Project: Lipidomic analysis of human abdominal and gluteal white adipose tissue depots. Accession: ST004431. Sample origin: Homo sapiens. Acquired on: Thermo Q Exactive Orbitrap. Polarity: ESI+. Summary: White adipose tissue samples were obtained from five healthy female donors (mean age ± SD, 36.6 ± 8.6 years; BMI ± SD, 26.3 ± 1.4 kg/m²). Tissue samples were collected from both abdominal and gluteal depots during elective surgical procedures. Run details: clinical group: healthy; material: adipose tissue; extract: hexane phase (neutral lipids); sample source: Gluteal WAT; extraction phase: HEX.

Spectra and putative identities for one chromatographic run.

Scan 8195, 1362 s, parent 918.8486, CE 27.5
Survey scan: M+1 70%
67.0550,24% = C5H7+ | 69.0707,30% = C5H9+ | 71.0863,16% = C5H11+ | 81.0706,51% = C6H9+ | 83.0862,44% = C6H11+ | 85.1019,12% = C6H13+ | 95.0862,65% = C7H11+ | 97.1018,45% = C7H13+ | 109.1017,43% = C8H13+ | 111.1173,22% = C8H15+ | 121.1016,24% | 123.1172,22% | 135.1172,22% | 265.2531,23% = C18H33O+ | 591.5359,65% = C38H71O4+ | 603.5358,23% = C39H71O4+ | 619.5673,100% = C40H75O4+ | 631.5671,49% = C41H75O4+
Annotation: triacylglycerol; TG 55:2; C58H108O6; [M+NH4]+.

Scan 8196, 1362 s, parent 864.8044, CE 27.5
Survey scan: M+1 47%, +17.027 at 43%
67.0551,28% = C5H7+ | 69.0707,34% = C5H9+ | 71.0863,60% = C5H11+ | 81.0706,61% = C6H9+ | 83.0863,57% = C6H11+ | 85.1019,44% = C6H13+ | 95.0861,89% = C7H11+ | 97.1018,50% = C7H13+ | 109.1017,61% = C8H13+ | 111.1173,22% = C8H15+ | 121.1016,22% | 123.1172,33% | 135.1172,22% | 265.2531,21% = C18H33O+ | 563.5046,43% = C36H67O4+ | 565.5202,94% = C36H69O4+ | 577.5203,77% = C37H69O4+ | 591.5359,100% = C38H71O4+
Annotation: triacylglycerol; TG 51:1; C54H102O6; [M+NH4]+.

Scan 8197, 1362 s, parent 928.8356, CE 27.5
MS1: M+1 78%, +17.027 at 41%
67.0551,33% = C5H7+ | 71.0863,52% = C5H11+ | 81.0706,60% = C6H9+ | 83.0862,37% = C6H11+ | 85.1019,44% = C6H13+ | 91.0549,33% = C7H7+ | 95.0862,78% = C7H11+ | 97.1018,36% = C7H13+ | 105.0704,28% = C8H9+ | 109.1017,44% = C8H13+ | 119.0860,39% = C9H11+ | 123.1173,28% | 133.1015,34% = C10H13+ | 203.1799,58% = C15H23+ | 269.2268,32% = C20H29+ | 341.3056,71% = C21H41O3+ | 607.5673,100% = C39H75O4+ | 627.5358,31% = C41H71O4+
Annotation: triacylglycerol; TG 56:4; C59H106O6; [M+NH4]+.

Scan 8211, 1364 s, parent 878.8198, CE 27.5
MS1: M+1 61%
67.0550,21% = C5H7+ | 69.0707,24% = C5H9+ | 71.0863,45% = C5H11+ | 81.0705,47% = C6H9+ | 83.0862,43% = C6H11+ | 85.1018,35% = C6H13+ | 95.0861,70% = C7H11+ | 97.1017,41% = C7H13+ | 109.1017,47% = C8H13+ | 111.1173,18% = C8H15+ | 121.1016,15% | 123.1172,25% | 239.2373,16% = C16H31O+ | 265.2530,20% = C18H33O+ | 551.5046,15% = C35H67O4+ | 577.5204,88% = C37H69O4+ | 579.5359,75% = C37H71O4+ | 605.5516,100% = C39H73O4+
Annotation: Level 3: TG 52:1 | C55H104O6 | [M+NH4]+.

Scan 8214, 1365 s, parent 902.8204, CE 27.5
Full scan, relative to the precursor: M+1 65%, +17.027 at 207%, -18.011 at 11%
67.0550,13% = C5H7+ | 69.0707,16% = C5H9+ | 81.0706,24% = C6H9+ | 83.0862,22% = C6H11+ | 95.0861,31% = C7H11+ | 97.1018,19% = C7H13+ | 109.1017,19% = C8H13+ | 111.1173,10% = C8H15+ | 121.1016,18% | 123.1172,9% | 135.1172,17% | 149.1328,9% | 247.2425,8% = C18H31+ | 265.2531,21% = C18H33O+ | 339.2898,6% = C21H39O3+ | 601.5202,7% = C39H69O4+ | 603.5361,100% = C39H71O4+ | 605.5510,8% = C39H73O4+
Annotation: Lipid: TG 54:3 (C57H104O6, [M+NH4]+).

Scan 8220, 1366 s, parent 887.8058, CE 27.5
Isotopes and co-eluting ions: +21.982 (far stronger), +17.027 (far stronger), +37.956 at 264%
67.0551,47% = C5H7+ | 69.0707,47% = C5H9+ | 71.0863,44% = C5H11+ | 81.0706,85% = C6H9+ | 83.0862,63% = C6H11+ | 85.1019,33% = C6H13+ | 95.0861,100% = C7H11+ | 97.1018,61% = C7H13+ | 109.1017,63% = C8H13+ | 111.1173,27% = C8H15+ | 121.1016,39% | 123.1172,32% | 135.1171,38% | 149.1328,21% | 265.2531,29% = C18H33O+ | 602.5237,39% | 603.5359,42% = C39H71O4+ | 605.5516,55% = C39H73O4+
Annotation: Ion C57H107O6+, likely [M+H]+ of C57H106O6; structure open. Likely class: Glycerolipids. Confidence 0.92.

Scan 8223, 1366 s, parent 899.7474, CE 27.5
67.0551,67% = C5H7+ | 69.0707,44% = C5H9+ | 81.0706,93% = C6H9+ | 83.0862,45% = C6H11+ | 85.1019,25% = C6H13+ | 93.0706,30% = C7H9+ | 95.0862,100% = C7H11+ | 96.9640,59% | 97.1018,46% = C7H13+ | 107.0862,29% = C8H11+ | 109.1018,72% = C8H13+ | 121.1017,50% | 123.1174,28% | 135.1172,45% | 599.5038,31% | 600.5081,67% | 601.5220,38% = C39H69O4+ | 602.5235,77%
Annotation: Best ion formula, uncertain: C55H104KO6+.

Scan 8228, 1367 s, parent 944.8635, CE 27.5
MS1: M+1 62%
67.0551,29% = C5H7+ | 69.0707,35% = C5H9+ | 81.0706,55% = C6H9+ | 83.0862,50% = C6H11+ | 95.0862,71% = C7H11+ | 97.1018,47% = C7H13+ | 109.1017,45% = C8H13+ | 111.1174,25% = C8H15+ | 121.1017,34% | 123.1173,22% | 135.1172,33% | 149.1328,18% | 265.2531,25% = C18H33O+ | 589.5203,15% = C38H69O4+ | 603.5360,31% = C39H71O4+ | 617.5518,45% = C40H73O4+ | 631.5673,39% = C41H75O4+ | 645.5830,100% = C42H77O4+
Annotation: Level 3: TG 57:3 | C60H110O6 | [M+NH4]+.

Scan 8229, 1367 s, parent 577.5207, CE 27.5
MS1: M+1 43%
55.0551,15% = C4H7+ | 57.0708,77% = C4H9+ | 67.0551,41% = C5H7+ | 69.0707,56% = C5H9+ | 71.0863,68% = C5H11+ | 81.0706,71% = C6H9+ | 83.0862,70% = C6H11+ | 85.1019,46% = C6H13+ | 95.0861,100% = C7H11+ | 97.1017,49% = C7H13+ | 109.1016,61% = C8H13+ | 111.1173,19% = C8H15+ | 121.1016,30% | 123.1172,26% | 135.1171,27% | 149.1328,12% | 265.2530,14% = C18H33O+ | 577.5203,43% = C37H69O4+ precursor
Annotation: The ion is C37H69O4+. Likely class: Glycerolipids. Confidence 1.00.

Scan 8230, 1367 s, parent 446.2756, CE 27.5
55.0551,13% = C4H7+ | 83.0863,46% = C6H11+ | 96.9642,27% | 101.0603,14% = C5H9O2+ | 111.0446,39% = C6H7O2+ | 129.0550,100% = C6H9O3+ | 141.0913,15% = C8H13O2+ | 147.0656,82% = C6H11O4+ | 171.1021,19% = C9H15O3+ | 183.1020,32% = C10H15O3+ | 201.1126,61% = C10H17O4+ | 211.1333,67% = C12H19O3+ | 229.1440,71% = C12H21O4+ | 271.1911,14% = C15H27O4+ | 283.1906,20% | 289.2020,13% = C15H29O5+ | 339.1812,11% | 429.2491,17% = C22H37O8+
Annotation: Ion C22H40NO8+, likely [M+NH4]+ of C22H36O8; structure open. Confidence 0.92.
Chance of each structure for C22H36O8 [M+NH4]+: 0.09 O=C1CCCCC(=O)OCCCCOC(=O)CCCCC(=O)OCCCCCCO1 (in silico); 0.04 CC1(C)COC(=O)CCCCC(=O)OCC(C)(C)COC(=O)CCCCC(=O)OC1; 0.03 O=C1CCCCCCC(=O)OCCCCOC(=O)CCCCC(=O)OCCCCO1 (in silico); 0.84 not listed

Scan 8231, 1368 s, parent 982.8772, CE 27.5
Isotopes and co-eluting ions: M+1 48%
69.0707,40% = C5H9+ | 71.0863,21% = C5H11+ | 81.0706,85% = C6H9+ | 83.0863,48% = C6H11+ | 93.0705,32% = C7H9+ | 95.0862,100% = C7H11+ | 97.1018,47% = C7H13+ | 107.0861,32% = C8H11+ | 109.1017,64% = C8H13+ | 111.1173,23% = C8H15+ | 121.1017,56% | 123.1173,29% | 135.1172,42% | 149.1329,19% | 599.5050,24% = C39H67O4+ | 659.5995,19% = C43H79O4+ | 683.5984,42% = C45H79O4+ | 685.6139,28% = C45H81O4+
Annotation: Level 3: TG 60:5 | C63H112O6 | [M+NH4]+. Only the total of carbons and double bonds is known.

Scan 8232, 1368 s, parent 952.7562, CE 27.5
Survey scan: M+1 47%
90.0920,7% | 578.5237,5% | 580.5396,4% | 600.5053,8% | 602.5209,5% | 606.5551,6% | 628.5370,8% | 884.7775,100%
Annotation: No annotation.

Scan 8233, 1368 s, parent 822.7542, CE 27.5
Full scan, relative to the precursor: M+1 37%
57.0708,71% = C4H9+ | 67.0551,21% = C5H7+ | 69.0707,28% = C5H9+ | 71.0863,83% = C5H11+ | 81.0706,41% = C6H9+ | 83.0862,43% = C6H11+ | 85.1019,68% = C6H13+ | 95.0862,60% = C7H11+ | 97.1018,36% = C7H13+ | 109.1017,42% = C8H13+ | 111.1174,16% = C8H15+ | 121.1016,16% | 123.1173,27% | 135.1171,17% | 523.4734,72% = C33H63O4+ | 549.4890,100% = C35H65O4+ | 551.5041,17% = C35H67O4+ | 577.5199,55% = C37H69O4+
Annotation: [M+NH4]+ of TG 48:1, C51H96O6 (rule-based lipid annotation).

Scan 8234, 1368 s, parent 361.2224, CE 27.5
57.0708,4% = C4H9+ (piece *CCCC) | 129.0186,100% = C5H5O4+ | 157.0135,7% = C6H5O5+ | 185.0813,43% = C9H13O4+ | 245.1388,7%
Annotation: C18H32O7, seen as [M+H]+. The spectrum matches Tributyl citrate, CCCCOC(=O)CC(O)(CC(=O)OCCCC)C(=O)OCCCC (MSI level 2). Belongs to Organic acids and derivatives > Carboxylic acids and derivatives.

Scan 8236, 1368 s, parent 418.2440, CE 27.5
55.0551,4% = C4H7+ | 96.9625,6% | 101.0603,6% = C5H9O2+ | 111.0446,13% = C6H7O2+ | 129.0550,37% = C6H9O3+ | 147.0655,28% = C6H11O4+ | 171.1020,12% = C9H15O3+ | 183.1021,28% = C10H15O3+ | 189.1125,4% = C9H17O4+ | 201.1126,100% = C10H17O4+ | 255.1597,8% = C14H23O4+ | 329.1597,5% | 401.2177,10% = C20H33O8+
Annotation: The ion is C20H36NO8+. Confidence 1.00.

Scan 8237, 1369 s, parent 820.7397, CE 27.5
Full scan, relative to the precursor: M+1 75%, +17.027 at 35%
57.0708,40% = C4H9+ | 67.0550,38% = C5H7+ | 69.0707,45% = C5H9+ | 71.0863,38% = C5H11+ | 81.0706,70% = C6H9+ | 83.0862,55% = C6H11+ | 95.0861,100% = C7H11+ | 97.1018,44% = C7H13+ | 109.1017,59% = C8H13+ | 111.1174,28% = C8H15+ | 121.1016,43% | 123.1173,37% | 135.1171,38% | 521.4577,87% = C33H61O4+ | 523.4727,28% = C33H63O4+ | 547.4735,83% = C35H63O4+ | 549.4885,83% = C35H65O4+ | 575.5047,52% = C37H67O4+
Annotation: Lipid: TG 48:2 (C51H94O6, [M+NH4]+). Only the total of carbons and double bonds is known.

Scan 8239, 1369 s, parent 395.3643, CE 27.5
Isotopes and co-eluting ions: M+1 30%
89.0604,3% | 96.9623,5% | 96.9658,4% | 180.1750,3% = C12H22N+ | 197.2017,45% = C12H25N2+ | 377.3534,62% = C24H45N2O+ | 395.3642,100% = C24H47N2O2+ precursor
Annotation: Best ion formula, uncertain: C24H47N2O2+. Confidence 0.78.

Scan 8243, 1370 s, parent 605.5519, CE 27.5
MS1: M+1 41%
55.0551,17% = C4H7+ | 57.0708,77% = C4H9+ | 67.0551,43% = C5H7+ | 69.0707,55% = C5H9+ | 71.0863,69% = C5H11+ | 81.0706,73% = C6H9+ | 83.0862,67% = C6H11+ | 85.1018,49% = C6H13+ | 95.0861,100% = C7H11+ | 97.1017,60% = C7H13+ | 109.1016,59% = C8H13+ | 111.1173,27% = C8H15+ | 121.1016,29% | 123.1172,26% | 135.1171,28% | 149.1328,12% | 265.2529,13% = C18H33O+ | 605.5511,40% = C39H73O4+ precursor
Annotation: The ion is C39H73O4+. Likely class: Glycerolipids. Confidence 1.00.

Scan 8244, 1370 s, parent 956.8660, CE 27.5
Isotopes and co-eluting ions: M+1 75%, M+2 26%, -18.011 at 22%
67.0551,54% = C5H7+ | 69.0707,32% = C5H9+ | 71.0863,28% = C5H11+ | 81.0706,90% = C6H9+ | 83.0862,46% = C6H11+ | 85.1019,21% = C6H13+ | 93.0705,20% = C7H9+ | 95.0861,100% = C7H11+ | 97.1018,40% = C7H13+ | 107.0860,21% = C8H11+ | 109.1017,64% = C8H13+ | 111.1173,22% = C8H15+ | 121.1016,39% | 123.1172,38% | 135.1171,30% | 599.5046,38% = C39H67O4+ | 657.5828,35% = C43H77O4+ | 659.5985,89% = C43H79O4+
Annotation: Level 3: TG 58:4 | C61H110O6 | [M+NH4]+. Only the total of carbons and double bonds is known.

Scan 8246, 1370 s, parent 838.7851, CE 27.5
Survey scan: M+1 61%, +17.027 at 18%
67.0551,12% = C5H7+ | 69.0707,13% = C5H9+ | 71.0864,49% = C5H11+ | 81.0706,30% = C6H9+ | 83.0863,28% = C6H11+ | 85.1019,37% = C6H13+ | 95.0862,48% = C7H11+ | 97.1018,21% = C7H13+ | 109.1017,34% = C8H13+ | 111.1173,11% = C8H15+ | 123.1172,21% | 137.1328,11% = C10H17+ | 239.2374,11% = C16H31O+ | 537.4891,39% = C34H65O4+ | 551.5046,50% = C35H67O4+ | 565.5203,100% = C36H69O4+ | 579.5358,24% = C37H71O4+ | 593.5516,8% = C38H73O4+
Annotation: triacylglycerol; TG 49:0; C52H100O6; [M+NH4]+.

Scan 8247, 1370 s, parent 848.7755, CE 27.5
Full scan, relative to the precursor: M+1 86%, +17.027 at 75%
67.0550,25% = C5H7+ | 69.0707,29% = C5H9+ | 71.0863,30% = C5H11+ | 81.0706,50% = C6H9+ | 83.0862,42% = C6H11+ | 85.1019,25% = C6H13+ | 95.0862,61% = C7H11+ | 97.1018,34% = C7H13+ | 109.1017,40% = C8H13+ | 111.1174,18% = C8H15+ | 121.1016,27% | 123.1173,22% | 135.1172,27% | 265.2531,20% = C18H33O+ | 549.4890,100% = C35H65O4+ | 575.5046,75% = C37H67O4+ | 577.5200,48% = C37H69O4+ | 603.5358,19% = C39H71O4+
Annotation: triacylglycerol; TG 50:2; C53H98O6; [M+NH4]+.

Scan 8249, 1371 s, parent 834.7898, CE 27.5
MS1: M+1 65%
67.0551,14% = C5H7+ | 69.0707,19% = C5H9+ | 71.0863,27% = C5H11+ | 81.0706,28% = C6H9+ | 83.0863,28% = C6H11+ | 85.1019,18% = C6H13+ | 95.0862,42% = C7H11+ | 97.1018,20% = C7H13+ | 109.1017,24% = C8H13+ | 111.1174,10% = C8H15+ | 121.1017,14% | 123.1173,13% | 135.1172,11% | 239.2374,7% = C16H31O+ | 240.2690,18% = C16H34N+ | 265.2531,14% = C18H33O+ | 549.4890,9% = C35H65O4+ | 577.5203,100% = C37H69O4+
Annotation: Ion C53H104NO5+, likely [M+NH4]+ of C53H100O5; structure open. Likely class: Glycerolipids. Confidence 0.97.

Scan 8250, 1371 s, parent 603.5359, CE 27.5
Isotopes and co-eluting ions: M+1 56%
57.0708,22% = C4H9+ | 67.0551,47% = C5H7+ | 69.0707,70% = C5H9+ | 71.0863,16% = C5H11+ | 81.0706,79% = C6H9+ | 83.0862,79% = C6H11+ | 93.0705,19% = C7H9+ | 95.0861,100% = C7H11+ | 97.1018,62% = C7H13+ | 107.0861,20% = C8H11+ | 109.1017,59% = C8H13+ | 111.1173,27% = C8H15+ | 121.1016,55% | 123.1172,20% | 135.1172,50% | 149.1328,23% | 265.2531,26% = C18H33O+ | 603.5358,49% = C39H71O4+ precursor
Annotation: The ion is C39H71O4+. Likely class: Glycerolipids. Confidence 1.00.

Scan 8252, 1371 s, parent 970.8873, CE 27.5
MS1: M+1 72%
69.0707,46% = C5H9+ | 81.0707,93% = C6H9+ | 83.0863,59% = C6H11+ | 93.0705,21% = C7H9+ | 95.0862,100% = C7H11+ | 97.1018,55% = C7H13+ | 107.0861,19% = C8H11+ | 109.1017,66% = C8H13+ | 111.1174,26% = C8H15+ | 121.1017,44% | 123.1173,40% | 135.1172,42% | 149.1329,21% | 263.2375,21% = C18H31O+ | 265.2533,22% = C18H33O+ | 601.5204,89% = C39H69O4+ | 671.5987,87% = C44H79O4+ | 673.6144,86% = C44H81O4+
Annotation: Best ion formula, uncertain: C62H116NO6+.

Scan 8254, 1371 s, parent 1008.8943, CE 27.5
81.0706,80% = C6H9+ | 83.0863,53% = C6H11+ | 93.0705,27% = C7H9+ | 95.0862,100% = C7H11+ | 96.9643,32% | 97.1018,55% = C7H13+ | 107.0861,25% = C8H11+ | 109.1017,56% = C8H13+ | 119.0859,29% = C9H11+ | 121.1017,54% | 123.1172,24% | 130.1230,32% | 135.1172,36% | 149.1329,27% | 315.2685,25% | 653.5508,43% | 659.5984,59% = C43H79O4+ | 709.6139,41% = C47H81O4+
Annotation: The ion is C65H118NO6+. Likely class: Glycerolipids. Confidence 0.99.

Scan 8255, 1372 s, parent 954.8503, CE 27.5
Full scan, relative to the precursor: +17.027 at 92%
67.0550,20% = C5H7+ | 71.0863,32% = C5H11+ | 81.0706,52% = C6H9+ | 83.0862,26% = C6H11+ | 85.1019,29% = C6H13+ | 94.0657,30% | 95.0862,59% = C7H11+ | 96.9631,15% | 97.1019,28% = C7H13+ | 109.1017,39% = C8H13+ | 121.1017,17% | 123.1173,19% | 131.0860,20% = C10H11+ | 133.1016,15% = C10H13+ | 135.1172,15% | 607.5673,39% = C39H75O4+ | 653.5513,36% = C43H73O4+ | 886.7841,100% = C60H102O4+•
Annotation: The ion is C61H112NO6+. Likely class: Glycerolipids. Confidence 1.00.

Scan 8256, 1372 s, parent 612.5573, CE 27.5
57.0707,23% = C4H9+ | 67.0550,10% = C5H7+ | 69.0708,14% = C5H9+ | 71.0864,23% = C5H11+ | 81.0706,23% = C6H9+ | 83.0862,30% = C6H11+ | 85.1019,19% = C6H13+ | 91.0580,7% | 95.0862,28% = C7H11+ | 96.9649,10% | 97.1018,20% = C7H13+ | 109.1018,19% = C8H13+ | 121.1016,10% | 135.1172,14% | 265.2533,10% = C18H33O+ | 313.2743,100% = C19H37O3+ | 339.2900,79% = C21H39O3+ | 577.5198,64% = C37H69O4+
Annotation: [M+NH4]+ of DG 16:0_18:1, C37H70O5 (rule-based lipid annotation).

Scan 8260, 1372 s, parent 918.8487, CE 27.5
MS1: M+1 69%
67.0550,16% = C5H7+ | 69.0707,21% = C5H9+ | 71.0863,12% = C5H11+ | 81.0706,33% = C6H9+ | 83.0862,32% = C6H11+ | 85.1018,9% = C6H13+ | 95.0861,47% = C7H11+ | 97.1017,31% = C7H13+ | 109.1017,31% = C8H13+ | 111.1173,17% = C8H15+ | 121.1016,18% | 123.1172,16% | 135.1171,18% | 265.2530,22% = C18H33O+ | 591.5357,23% = C38H71O4+ | 603.5359,39% = C39H71O4+ | 619.5672,100% = C40H75O4+ | 631.5669,18% = C41H75O4+
Annotation: triacylglycerol; TG 55:2; C58H108O6; [M+NH4]+.

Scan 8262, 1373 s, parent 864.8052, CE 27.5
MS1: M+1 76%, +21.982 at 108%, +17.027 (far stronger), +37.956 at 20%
67.0551,34% = C5H7+ | 69.0707,47% = C5H9+ | 71.0864,69% = C5H11+ | 81.0706,74% = C6H9+ | 83.0862,75% = C6H11+ | 85.1019,48% = C6H13+ | 95.0861,100% = C7H11+ | 97.1018,68% = C7H13+ | 109.1017,63% = C8H13+ | 111.1173,35% = C8H15+ | 121.1016,26% | 123.1172,31% | 135.1171,21% | 265.2530,22% = C18H33O+ | 563.5045,39% = C36H67O4+ | 565.5198,93% = C36H69O4+ | 577.5201,77% = C37H69O4+ | 591.5355,92% = C38H71O4+
Annotation: Lipid: TG 51:1 (C54H102O6, [M+NH4]+).
